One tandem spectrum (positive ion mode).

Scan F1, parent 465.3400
(57.070) 624 C4H9+
(69.070) 74 C5H9+
(71.086) 656 C5H11+
(73.029) 209
(85.101) 539 C6H13+
(89.060) 999 C4H9O2+
(103.039) 71 C4H7O3+
(133.086) 739 C6H13O3+
(151.097) 70 C6H15O4+
(177.113) 107 C8H17O4+
(239.149) 541 C10H23O6+
(421.351) 80
(449.385) 232
(465.335) 956
-> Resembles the [M+H]+ spectrum of Laureth-5 (CCCCCCCCCCCCOCCOCCOCCOCCOCCO, m/z 407.3367); the precursor differs by +C2H2O2. (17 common, 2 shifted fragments) So [M+H]+ of C24H48O8. The formula is firmer than the structure. Retention time: 301 s.

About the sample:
Organism: Homo sapiens
Acquired on: Q Exactive
Run details: material: feces; time: day 7; extract: ethanol-water (9:1); method: C18 reverse phase, positive ESI, Q Exactive
Tags: SEED, untargeted metabolomics, fecal
Accession: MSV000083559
